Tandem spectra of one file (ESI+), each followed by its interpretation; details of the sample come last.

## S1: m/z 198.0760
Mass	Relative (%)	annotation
70.065	2	C4H8N+
112.087	2
126.055	18	C6H8NO2+ loss of C3H4O2
137.060	2	C8H9O2+ loss of CH3NO2
140.071	2	C7H10NO2+ loss of C2H2O2
151.039	2	C8H7O3+ loss of CH5NO
152.071	4	C8H10NO2+ loss of CH2O2
181.050	4	C9H9O4+ loss of NH3
181.098	3
198.076	100	C9H12NO4+ precursor
The ion is C9H12NO4+. Estimated probability 1.00. tR 24 s.

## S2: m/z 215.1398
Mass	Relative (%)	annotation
70.065	22	C4H8N+
72.081	53	C4H10N+
96.044	8	C5H6NO+
99.044	21	C5H7O2+
116.071	100	C5H10NO2+ loss of C5H9NO
157.086	30	C8H13O3+ loss of C2H6N2
173.012	12
191.023	11
198.124	12
215.140	9	C10H19N2O3+ precursor
C10H19N2O3+; most likely C10H18N2O3 as [M+H]+. No structure assigned. Class: Carboxylic acids and derivatives. Estimated probability 0.94. tR 26 s.

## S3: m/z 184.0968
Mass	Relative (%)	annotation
87.044	42	C4H7O2+ loss of C5H7NO
98.060	100	C5H8NO+ loss of C4H6O2
109.065	45	C7H9O+ loss of C2H5NO2
121.065	57	C8H9O+ loss of CH5NO2
125.060	46	C7H9O2+ loss of C2H5NO
126.091	39	C7H12NO+ loss of C2H2O2
138.091	39	C8H12NO+ loss of CH2O2
139.075	39	C8H11O2+ loss of CH3NO
166.086	69	C9H12NO2+ loss of H2O
184.097	40	C9H14NO3+ precursor
The ion is C9H14NO3+. Estimated probability 1.00. tR 41 s.

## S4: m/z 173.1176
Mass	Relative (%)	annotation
81.070	33	C6H9+ loss of C3H8O3
95.049	36	C6H7O+ loss of C3H10O2
95.086	47	C7H11+ loss of C2H6O3
97.065	99	C6H9O+ loss of C3H8O2
99.044	59	C5H7O2+ loss of C4H10O
109.065	45	C7H9O+ loss of C2H8O2
109.101	34	C8H13+ loss of CH2O2 + H2O
127.075	100	C7H11O2+ loss of C2H6O
148.977	34
155.107	97	C9H15O2+ loss of H2O
C9H17O3+; most likely C9H16O3 as [M+H]+. No structure assigned. Estimated probability 0.91. tR 48 s.

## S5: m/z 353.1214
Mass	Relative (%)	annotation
71.049	2	C4H7O+
83.049	2	C5H7O+
139.075	2	C8H11O2+
140.068	3
179.033	2	C9H7O4+
181.034	2	C5H9O7+
183.099	31	C8H16NaO3+
185.042	6	C6H10NaO5+
193.048	3	C8H10NaO4+
353.121	100	C15H22NaO8+ precursor
C15H22NaO8+; most likely C15H22O8 as [M+Na]+. No structure assigned. Estimated probability 0.92. tR 55 s.

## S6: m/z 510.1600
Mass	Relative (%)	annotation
123.044	9	C7H7O2+
139.039	5	C7H7O3+
151.039	25	C8H7O3+
165.054	2
181.049	5	C9H9O4+
285.075	4
303.086	100	C16H15O6+
304.089	20
C23H28NO12+; most likely C23H24O12 as [M+NH4]+. No structure assigned. Estimated probability 0.78. tR 58 s.

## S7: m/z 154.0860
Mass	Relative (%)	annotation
81.070	32	C6H9+ loss of C2H3NO2
93.070	26	C7H9+ loss of CH3NO2
94.065	58	C6H8N+ loss of C2H4O2
95.049	57	C6H7O+ loss of C2H5NO
95.086	35	C7H11+ loss of CHNO2
97.065	60	C6H9O+ loss of C2H3NO
99.044	43	C5H7O2+ loss of C3H5N
109.065	47	C7H9O+ loss of CH3NO
112.076	100	C6H10NO+ loss of C2H2O
154.086	39	C8H12NO2+ precursor
The ion is C8H12NO2+. Estimated probability 0.99. tR 58 s.

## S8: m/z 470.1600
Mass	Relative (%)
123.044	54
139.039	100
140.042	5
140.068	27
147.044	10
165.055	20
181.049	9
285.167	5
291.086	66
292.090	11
No confident match or formula. tR 64 s.

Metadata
Source: Homo sapiens
Instrument: Q Exactive
Time: day 3
Extract: ethanol-water (9:1)
Material: oral cavity swab
Method: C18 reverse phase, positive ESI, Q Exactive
